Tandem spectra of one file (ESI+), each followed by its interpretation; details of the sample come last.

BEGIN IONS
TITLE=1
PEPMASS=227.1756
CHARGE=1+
100.1122 100 C6H14N+
227.1758 57 C12H23N2O2+ (precursor)
209.1653 41 C12H21N2O+ (loss of H2O)
90.9768 24
END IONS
The ion is C12H23N2O2+. (p = 1.00). Retention 0.6 min.

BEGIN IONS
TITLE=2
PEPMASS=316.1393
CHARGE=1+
316.1393 100 C14H22NO7+ (precursor)
298.1288 55 C14H20NO6+ (loss of H2O)
256.1182 27 C12H18NO5+ (loss of C2H4O2)
252.1233 21 C13H18NO4+ (loss of CH2O2 + H2O)
270.1338 19 C13H20NO5+ (loss of CH2O2)
210.1126 11 C11H16NO3+
212.0919 11 C10H14NO4+
280.1182 8 C14H18NO5+ (loss of 2 H2O)
126.0550 7 C6H8NO2+
234.1128 5 C13H16NO3+ (loss of CH6O4)
194.0813 5 C10H12NO3+
166.0864 5 C9H12NO2+
80.0497 4 C5H6N+
238.1076 4 C12H16NO4+ (loss of C2H6O3)
109.0649 4 C7H9O+
192.1021 4 C11H14NO2+
198.0763 4 C9H12NO4+
152.0708 4 C8H10NO2+
184.0970 3 C9H14NO3+
224.1282 3 C12H18NO3+ (loss of C2H4O4)
240.0869 3 C11H14NO5+ (loss of C3H8O2)
128.0707 2 C6H10NO2+
151.0755 2 C9H11O2+
END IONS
The ion is C14H22NO7+. (p = 1.00). Retention 0.7 min.

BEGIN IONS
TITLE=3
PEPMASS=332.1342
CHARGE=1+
332.1343 100 C14H22NO8+ (precursor)
314.1237 56 C14H20NO7+ (loss of H2O)
268.1184 22 C13H18NO5+ (loss of CH2O2 + H2O)
296.1132 21 C14H18NO6+ (loss of 2 H2O)
126.0551 12 C6H8NO2+
250.1079 12 C13H16NO4+ (loss of CH6O4)
80.0498 10 C5H6N+
286.1283 9 C13H20NO6+ (loss of CH2O2)
254.1027 8 C12H16NO5+ (loss of C2H6O3)
166.0866 7 C9H12NO2+
208.0971 7 C11H14NO3+
152.0708 6 C8H10NO2+
198.0764 5 C9H12NO4+
278.1028 5 C14H16NO5+ (loss of 3 H2O)
124.0759 5 C7H10NO+
170.0814 5 C8H12NO3+
226.1076 5 C11H16NO4+
228.0869 5 C10H14NO5+
240.0867 5 C11H14NO5+ (loss of C3H8O3)
210.0762 5 C10H12NO4+
190.0868 4 C11H12NO2+
212.0920 4 C10H14NO4+
236.0918 3 C12H14NO4+ (loss of C2H8O4)
232.0976 3 C13H14NO3+
204.1022 3 C12H14NO2+
125.0599 3 C7H9O2+
135.0806 3 C9H11O+
162.0914 3 C10H12NO+
88.0394 3 C3H6NO2+
194.0814 2 C10H12NO3+
172.0607 2 C7H10NO4+
182.0812 2 C9H12NO3+
209.0811 2 C11H13O4+
180.1026 2 C10H14NO2+
144.0810 2 C10H10N+
106.0652 2 C7H8N+
END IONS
Ion C14H22NO8+, likely [M+H]+ of C14H21NO8; structure open. Likely class: Carboxylic acids and derivatives. (p = 0.94). Retention 0.7 min.

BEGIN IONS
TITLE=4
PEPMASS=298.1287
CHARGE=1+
298.1288 100 C14H20NO6+ (precursor)
252.1233 11 C13H18NO4+ (loss of CH2O2)
256.1181 10 C12H18NO5+ (loss of C2H2O)
210.1127 3 C11H16NO3+ (loss of C3H4O3)
234.1127 3 C13H16NO3+ (loss of CH2O2 + H2O)
194.0813 3 C10H12NO3+
280.1183 3 C14H18NO5+ (loss of H2O)
238.1076 2 C12H16NO4+ (loss of C2H4O2)
98.0601 2 C5H8NO+
192.1019 2 C11H14NO2+
166.0865 1 C9H12NO2+
224.1283 1 C12H18NO3+ (loss of C2H2O3)
240.0868 1 C11H14NO5+ (loss of C3H6O)
205.0864 1 C12H13O3+ (loss of C2H7NO3)
126.0550 1 C6H8NO2+
152.0707 1 C8H10NO2+
167.0703 1 C9H11O3+
80.0497 1 C5H6N+
121.0648 1 C8H9O+
86.0602 1 C4H8NO+
184.0968 1 C9H14NO3+
153.0546 1 C8H9O3+
END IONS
Best ion formula, uncertain: C14H20NO6+. (p = 0.59) Co-elutes with scan 2, which gives this ion as a fragment: possibly formed in the source. Retention 0.7 min.

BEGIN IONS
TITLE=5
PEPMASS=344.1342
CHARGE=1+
344.1345 100 C15H22NO8+ (precursor)
230.1027 93 C10H16NO5+
126.0551 80 C6H8NO2+
326.1240 58 C15H20NO7+ (loss of H2O)
184.0971 46 C9H14NO3+
80.0497 46 C5H6N+
262.1077 33 C14H16NO4+ (loss of CH6O4)
308.1130 31 C15H18NO6+ (loss of 2 H2O)
166.0865 30 C9H12NO2+
280.1183 27 C14H18NO5+ (loss of CH2O2 + H2O)
216.1028 23 C13H14NO2+
152.0708 20 C8H10NO2+
244.0973 19 C14H14NO3+
298.1286 19 C14H20NO6+ (loss of CH2O2)
212.0920 18 C10H14NO4+
198.0761 18 C9H12NO4+
82.0654 14 C5H8N+
108.0445 11 C6H6NO+
234.1127 11 C13H16NO3+
137.0598 10 C8H9O2+
170.0813 10 C8H12NO3+
235.0970 10 C13H15O4+
138.0915 10 C8H12NO+
140.0708 9 C7H10NO2+
189.0913 9 C12H13O2+
187.0757 9 C12H11O2+
136.0396 8 C7H6NO2+
97.0286 8 C5H5O2+
120.0811 8 C8H10N+
290.1038 8
198.0920 7 C13H12NO+
88.0394 7 C3H6NO2+
161.0962 7 C11H13O+
109.0651 7 C7H9O+
228.0857 6
252.1231 6 C13H18NO4+ (loss of C2H4O4)
END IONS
Ion C15H22NO8+, likely [M+H]+ of C15H21NO8; structure open. Likely class: Carboxylic acids and derivatives. (p = 0.97). Retention 0.7 min.

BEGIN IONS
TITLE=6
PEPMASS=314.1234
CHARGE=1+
314.1241 100 C14H20NO7+ (precursor)
268.1183 63 C13H18NO5+ (loss of CH2O2)
296.1134 33 C14H18NO6+ (loss of H2O)
226.1078 17 C11H16NO4+ (loss of C3H4O3)
254.1026 14 C12H16NO5+ (loss of C2H4O2)
250.1077 9 C13H16NO4+ (loss of CH2O2 + H2O)
210.0766 8 C10H12NO4+
208.0971 8 C11H14NO3+
166.0865 6 C9H12NO2+
180.1022 5 C10H14NO2+
148.0601 4 C5H10NO4+
182.0815 3 C9H12NO3+
80.0497 3 C5H6N+
126.0552 3 C6H8NO2+
278.1030 3 C14H16NO5+ (loss of 2 H2O)
93.0700 3 C7H9+
END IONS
The ion is C14H20NO7+. Likely class: Carboxylic acids and derivatives. (p = 1.00) May be an in-source fragment of scan 3. Retention 0.7 min.

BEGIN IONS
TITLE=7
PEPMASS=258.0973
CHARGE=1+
258.0975 100 C11H16NO6+ (precursor)
240.0869 38 C11H14NO5+ (loss of H2O)
212.0920 35 C10H14NO4+ (loss of CH2O2)
194.0815 24 C10H12NO3+ (loss of CH2O2 + H2O)
166.0865 20 C9H12NO2+ (loss of C2H4O4)
152.0709 17 C8H10NO2+
148.0758 13 C9H10NO+
222.0762 8 C11H12NO4+ (loss of 2 H2O)
198.0758 8 C9H12NO4+ (loss of C2H4O2)
135.0443 8 C8H7O2+
120.0810 6 C8H10N+
167.0708 5 C9H11O3+ (loss of C2H5NO3)
142.9385 5
121.0650 5 C8H9O+
176.0704 4 C10H10NO2+ (loss of CH6O4)
88.0393 4 C3H6NO2+
150.0916 4 C9H12NO+
184.0969 4 C9H14NO3+ (loss of C2H2O3)
80.0496 4 C5H6N+
106.0652 3 C7H8N+
126.0551 3 C6H8NO2+
153.0547 3 C8H9O3+
168.1019 3 C9H14NO2+ (loss of C2H2O4)
241.1075 3
230.1027 3 C10H16NO5+ (loss of CO)
94.0654 3 C6H8N+
149.0598 3 C9H9O2+
105.0703 2 C8H9+
124.0756 2 C7H10NO+
196.0967 2 C10H14NO3+ (loss of CH2O3)
140.0707 2 C7H10NO2+
212.1264 2
240.1239 2
154.0863 2 C8H12NO2+
154.0500 2 C7H8NO3+
95.0494 2 C6H7O+
END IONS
The ion is C11H16NO6+. Likely class: Carboxylic acids and derivatives. (p = 1.00). Retention 0.7 min.

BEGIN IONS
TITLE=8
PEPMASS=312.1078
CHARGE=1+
312.1090 100 C14H18NO7+ (precursor)
266.1025 79 C13H16NO5+ (loss of CH2O2)
208.0606 67 C10H10NO4+
294.0957 16
252.0870 15 C12H14NO5+ (loss of C2H4O2)
180.0653 8 C9H10NO3+
248.0919 7 C13H14NO4+ (loss of CH2O2 + H2O)
254.0654 7 C11H12NO6+ (loss of C3H6O)
224.0923 6 C11H14NO4+ (loss of C3H4O3)
252.1245 6
277.1430 5
189.0909 5 C12H13O2+
249.1495 5
295.1540 5
206.0821 5 C11H12NO3+
95.0493 5 C6H7O+
220.0965 5 C12H14NO3+ (loss of C2H4O4)
124.0390 4 C6H6NO2+
126.0549 4 C6H8NO2+
230.0824 4 C13H12NO3+ (loss of CH6O4)
122.9285 4
295.1219 3
175.0742 3
END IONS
Ion C14H18NO7+, likely [M+H]+ of C14H17NO7; structure open. Likely class: Carboxylic acids and derivatives. (p = 0.95). Retention 0.7 min.

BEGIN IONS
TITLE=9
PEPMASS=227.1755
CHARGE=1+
100.1122 100 C6H14N+
227.1757 54 C12H23N2O2+ (precursor)
209.1653 36 C12H21N2O+ (loss of H2O)
83.0857 4 C6H11+
END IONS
The ion is C12H23N2O2+. (p = 1.00). Retention 0.8 min.

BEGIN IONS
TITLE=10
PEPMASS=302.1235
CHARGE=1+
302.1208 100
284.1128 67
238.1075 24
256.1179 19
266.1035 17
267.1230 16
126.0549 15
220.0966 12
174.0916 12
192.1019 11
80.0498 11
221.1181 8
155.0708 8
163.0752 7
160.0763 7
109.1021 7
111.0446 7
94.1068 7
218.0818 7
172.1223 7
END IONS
No annotation. Retention 0.8 min.

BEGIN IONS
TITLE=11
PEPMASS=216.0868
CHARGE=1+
170.0814 100 C8H12NO3+ (loss of CH2O2)
124.0759 37 C7H10NO+ (loss of C2H4O4)
216.0870 31 C9H14NO5+ (precursor)
80.0497 13 C5H6N+
198.0762 11 C9H12NO4+ (loss of H2O)
152.0708 11 C8H10NO2+ (loss of CH2O2 + H2O)
126.0551 10 C6H8NO2+ (loss of C3H6O3)
140.0707 7 C7H10NO2+ (loss of C2H4O3)
END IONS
Ion C9H14NO5+, likely [M+H]+ of C9H13NO5; structure open. Likely class: Carboxylic acids and derivatives. (p = 0.96). Retention 0.8 min.

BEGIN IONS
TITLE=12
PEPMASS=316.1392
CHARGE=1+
316.1388 100 C14H22NO7+ (precursor)
298.1286 89 C14H20NO6+ (loss of H2O)
280.1182 62 C14H18NO5+ (loss of 2 H2O)
198.0762 40 C9H12NO4+
109.0650 33 C7H9O+
252.1231 23 C13H18NO4+ (loss of CH2O2 + H2O)
207.1015 22 C12H15O3+
256.1187 21 C12H18NO5+ (loss of C2H4O2)
126.0550 20 C6H8NO2+
270.1336 19 C13H20NO5+ (loss of CH2O2)
152.0709 16 C8H10NO2+
234.1133 16 C13H16NO3+ (loss of CH6O4)
82.0653 16 C5H8N+
150.0915 15 C9H12NO+
230.1029 11 C10H16NO5+ (loss of C4H6O2)
212.0915 11 C10H14NO4+
80.0497 11 C5H6N+
147.0802 11 C10H11O+
210.1126 10 C11H16NO3+
193.0857 10 C11H13O3+
238.1077 10 C12H16NO4+ (loss of C2H6O3)
194.0807 10 C10H12NO3+
166.0862 10 C9H12NO2+
192.1018 9 C11H14NO2+
262.1081 7 C14H16NO4+ (loss of 3 H2O)
184.0973 6 C9H14NO3+
161.0959 6 C11H13O+
151.0752 6 C9H11O2+
189.0915 6 C12H13O2+
168.1031 6 C9H14NO2+
139.0393 5 C7H7O3+
224.1286 5 C12H18NO3+ (loss of C2H4O4)
146.0968 5 C10H12N+
83.0492 5 C5H7O+
120.0809 5 C8H10N+
216.0860 4 C9H14NO5+
END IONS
The ion is C14H22NO7+. (p = 1.00). Retention 0.8 min.

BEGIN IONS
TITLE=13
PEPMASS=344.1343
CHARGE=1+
344.1349 100 C15H22NO8+ (precursor)
326.1236 59 C15H20NO7+ (loss of H2O)
126.0553 50 C6H8NO2+
308.1126 47 C15H18NO6+ (loss of 2 H2O)
80.0496 29 C5H6N+
230.1022 27 C10H16NO5+
280.1191 26 C14H18NO5+ (loss of CH2O2 + H2O)
262.1072 26 C14H16NO4+ (loss of CH6O4)
216.1022 19 C13H14NO2+
298.1290 18 C14H20NO6+ (loss of CH2O2)
184.0972 16 C9H14NO3+
244.0973 15 C14H14NO3+
235.0960 14 C13H15O4+
187.0757 13 C12H11O2+
290.1035 12 C15H16NO5+ (loss of 3 H2O)
152.0709 11 C8H10NO2+
166.0862 10 C9H12NO2+
189.0907 9 C12H13O2+
170.0818 8 C8H12NO3+
218.1185 8 C13H16NO2+
234.1123 8 C13H16NO3+
109.0649 8 C7H9O+
210.1132 8 C11H16NO3+
171.0809 7 C12H11O+
199.0746 7 C13H11O2+
193.0861 7 C11H13O3+
198.0755 7 C9H12NO4+
172.0605 7 C7H10NO4+
282.1336 7 C14H20NO5+ (loss of CH2O3)
93.0698 7 C7H9+
212.0921 7 C10H14NO4+
200.1077 7 C13H14NO+
217.0854 7 C13H13O3+
82.0651 6 C5H8N+
314.2194 6
95.0491 6 C6H7O+
END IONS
Ion C15H22NO8+, likely [M+H]+ of C15H21NO8; structure open. Likely class: Carboxylic acids and derivatives. (p = 0.87). Retention 0.8 min.

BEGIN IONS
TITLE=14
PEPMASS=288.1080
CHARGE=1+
288.1079 100 C12H18NO7+ (precursor)
270.0974 44 C12H16NO6+ (loss of H2O)
224.0919 28 C11H14NO4+ (loss of CH2O2 + H2O)
206.0818 15 C11H12NO3+ (loss of CH6O4)
228.0866 15 C10H14NO5+ (loss of C2H4O2)
252.0871 14 C12H14NO5+ (loss of 2 H2O)
178.0869 11 C10H12NO2+
160.0756 10 C10H10NO+
242.1025 9 C11H16NO5+ (loss of CH2O2)
182.0820 9 C9H12NO3+
126.0551 9 C6H8NO2+
140.0704 8 C7H10NO2+
210.0766 7 C10H12NO4+ (loss of C2H6O3)
80.0497 6 C5H6N+
121.0648 6 C8H9O+
152.0708 4 C8H10NO2+
179.0704 4 C10H11O3+
94.0651 4 C6H8N+
132.0806 4 C9H10N+
198.0763 4 C9H12NO4+ (loss of C3H6O3)
151.0763 3 C9H11O2+
119.0858 3 C9H11+
192.0657 3 C10H10NO3+ (loss of C2H8O4)
212.0927 3 C10H14NO4+ (loss of C2H4O3)
136.0758 3 C8H10NO+
139.0755 3 C8H11O2+
188.0703 3 C11H10NO2+
253.1077 3
164.0698 3 C9H10NO2+
88.0398 3 C3H6NO2+
180.1024 3 C10H14NO2+
162.0914 3 C10H12NO+
148.0762 3 C9H10NO+
149.0598 3 C9H9O2+
86.0242 3 C3H4NO2+
234.0742 2
END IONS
Ion C12H18NO7+, likely [M+H]+ of C12H17NO7; structure open. Likely class: Carboxylic acids and derivatives. (p = 0.97). Retention 0.8 min.

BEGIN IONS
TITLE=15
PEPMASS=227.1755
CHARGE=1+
100.1122 100 C6H14N+
227.1756 46 C12H23N2O2+ (precursor)
209.1650 31 C12H21N2O+ (loss of H2O)
END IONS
The ion is C12H23N2O2+. (p = 1.00). Retention 0.8 min.

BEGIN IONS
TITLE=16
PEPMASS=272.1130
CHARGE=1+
272.1129 100 C12H18NO6+ (precursor)
254.1027 71 C12H16NO5+ (loss of H2O)
226.1077 32 C11H16NO4+ (loss of CH2O2)
208.0972 25 C11H14NO3+ (loss of CH2O2 + H2O)
198.0765 20 C9H12NO4+ (loss of C3H6O2)
152.0709 17 C8H10NO2+
162.0918 16 C10H12NO+
180.1021 16 C10H14NO2+ (loss of C2H4O4)
190.0858 14 C11H12NO2+ (loss of CH6O4)
166.0865 13 C9H12NO2+
83.0492 12 C5H7O+
135.0808 11 C9H11O+
124.0761 11 C7H10NO+
163.0754 11 C10H11O2+
144.0810 10 C10H10N+
236.0925 10 C12H14NO4+ (loss of 2 H2O)
80.0498 9 C5H6N+
212.0925 9 C10H14NO4+ (loss of C2H4O2)
126.0552 9 C6H8NO2+
227.1762 8
254.1388 8
93.0700 7 C7H9+
182.0806 6 C9H12NO3+ (loss of C3H6O3)
136.0760 6 C8H10NO+
228.0872 5 C10H14NO5+ (loss of C2H4O)
181.0859 5 C10H13O3+ (loss of C2H5NO3)
178.0865 5 C10H12NO2+ (loss of C2H6O4)
172.0608 5 C7H10NO4+
100.1121 5 C6H14N+
107.0856 5 C8H11+
106.0654 5 C7H8N+
151.0755 4 C9H11O2+
150.0916 4 C9H12NO+
120.0811 4 C8H10N+
236.1279 4
196.0960 4
END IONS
Ion C12H18NO6+, likely [M+H]+ of C12H17NO6; structure open. Likely class: Carboxylic acids and derivatives. (p = 0.82). Retention 0.9 min.

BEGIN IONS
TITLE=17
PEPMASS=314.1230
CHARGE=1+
314.1240 100 C14H20NO7+ (precursor)
268.1183 62 C13H18NO5+ (loss of CH2O2)
296.1133 42 C14H18NO6+ (loss of H2O)
226.1077 19 C11H16NO4+ (loss of C3H4O3)
250.1078 15 C13H16NO4+ (loss of CH2O2 + H2O)
254.1026 15 C12H16NO5+ (loss of C2H4O2)
208.0972 10 C11H14NO3+
210.0766 10 C10H12NO4+
80.0498 7 C5H6N+
166.0865 6 C9H12NO2+
126.0551 6 C6H8NO2+
278.1029 6 C14H16NO5+ (loss of 2 H2O)
232.0972 5 C13H14NO3+ (loss of CH6O4)
180.1020 5 C10H14NO2+
190.0863 4 C11H12NO2+
182.0812 4 C9H12NO3+
204.1024 4 C12H14NO2+
240.0872 4 C11H14NO5+ (loss of C3H6O2)
236.0923 4 C12H14NO4+ (loss of C2H6O3)
222.1122 3 C12H16NO3+ (loss of C2H4O4)
128.0707 3 C6H10NO2+
194.0813 3 C10H12NO3+
162.0916 3 C10H12NO+
238.0711 3 C11H12NO5+ (loss of C3H8O2)
124.0758 3 C7H10NO+
148.0757 3 C9H10NO+
125.0598 3 C7H9O2+
END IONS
The ion is C14H20NO7+. Likely class: Carboxylic acids and derivatives. (p = 1.00). Retention 0.9 min.

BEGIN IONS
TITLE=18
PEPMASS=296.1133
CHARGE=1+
296.1132 100 C14H18NO6+ (precursor)
250.1077 98 C13H16NO4+ (loss of CH2O2)
208.0970 20 C11H14NO3+ (loss of C3H4O3)
236.0919 16 C12H14NO4+ (loss of C2H4O2)
278.1028 14 C14H16NO5+ (loss of H2O)
192.0657 11 C10H10NO3+
190.0864 8 C11H12NO2+
238.0712 7 C11H12NO5+ (loss of C3H6O)
232.0971 6 C13H14NO3+ (loss of CH2O2 + H2O)
162.0916 4 C10H12NO+
164.0707 4 C9H10NO2+
204.1020 4 C12H14NO2+ (loss of C2H4O4)
END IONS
The ion is C14H18NO6+. (p = 1.00) Possibly an in-source product of scan 17. Retention 0.9 min.

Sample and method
Mass spectrometer: Q Exactive
Study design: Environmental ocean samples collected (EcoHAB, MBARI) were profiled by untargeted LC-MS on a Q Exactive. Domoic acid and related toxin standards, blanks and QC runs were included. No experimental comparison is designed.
Material: dainic acid A
Run type: standard
Method: Q Exactive
Title: 220420 EcoHABMBARI0421 EnvMetabOrbi
